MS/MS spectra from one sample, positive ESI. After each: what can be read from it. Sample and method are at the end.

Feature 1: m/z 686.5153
(184.0719 60) <C5H15NO4P+> | (265.2504 6) <C18H33O+> | (337.2732 82) <C21H37O3+> | (338.2759 9) | (350.2531 6) |
(549.4858 100) <C35H65O4+> | (550.4940 13) <C31H69NO4P+>
Likely formula C38H72NO7P ([M+H]+, ion C38H73NO7P+). Class: Glycerophospholipids. Elutes at 549 s.

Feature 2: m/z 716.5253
(95.0840 5) <C7H11+> | (121.1003 4) <C9H13+> | (135.1141 5) <C10H15+> | (184.0719 9) <C5H15NO4P+> | (219.2088 4) |
(237.2221 4) | (265.2552 7) | (308.2879 6) | (311.2611 7) | (339.2865 6) <C21H39O3+> |
(573.4860 5) <C37H65O4+> | (575.5043 100) <C37H67O4+> | (576.5054 55) <C33H71NO4P+> | (577.5106 11)
The ion is C39H75NO8P+. Class: Glycerophospholipids. Elutes at 559 s.

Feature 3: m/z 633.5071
(99.0803 3) <C6H11O+> | (327.2495 3) | (355.2840 14) <C21H39O4+> | (377.2646 4) <C21H38NaO4+> | (383.3173 7) |
(384.3195 3) | (405.2966 4) <C23H42NaO4+> | (411.3476 3) <C25H47O4+> | (433.3327 3) | (439.3730 3) |
(495.4398 8) | (496.4521 4) | (517.4226 3) <C31H58NaO4+> | (633.5070 100) <precursor>
Likely formula C37H70O6 ([M+Na]+, ion C37H70NaO6+). Class: Glycerolipids. Elutes at 593 s.

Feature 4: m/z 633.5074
(327.2513 2) | (355.2815 11) | (356.2881 3) | (377.2694 5) | (383.3073 5) <C21H44NaO4+> |
(405.2969 4) <C23H42NaO4+> | (411.3465 8) <C25H47O4+> | (433.3264 3) <C25H46NaO4+> | (439.3760 4) | (495.4422 11) <C31H59O4+> |
(496.4418 4) | (517.4205 4) <C31H58NaO4+> | (518.4225 2) | (633.5069 100) <precursor>
Likely formula C37H70O6 ([M+Na]+, ion C37H70NaO6+). Class: Glycerolipids. Elutes at 594 s.

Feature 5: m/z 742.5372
(95.0852 4) | (121.1001 4) <C9H13+> | (132.1013 4) <C6H14NO2+> | (184.0720 5) | (265.2544 5) |
(306.2780 6) <C20H36NO+> | (339.2886 4) | (601.5191 100) <C39H69O4+> | (602.5237 47) | (603.5279 10)
phosphatidylethanolamine; PE 36:3; C41H76NO8P; [M+H]+. Elutes at 611 s.

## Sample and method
Source given for the study: food metagenome
Mass spectrometer: maXis
Sample: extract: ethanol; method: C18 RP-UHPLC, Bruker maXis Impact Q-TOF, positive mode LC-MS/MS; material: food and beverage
Title: Global Foodomics dataset 3500
Tags: food
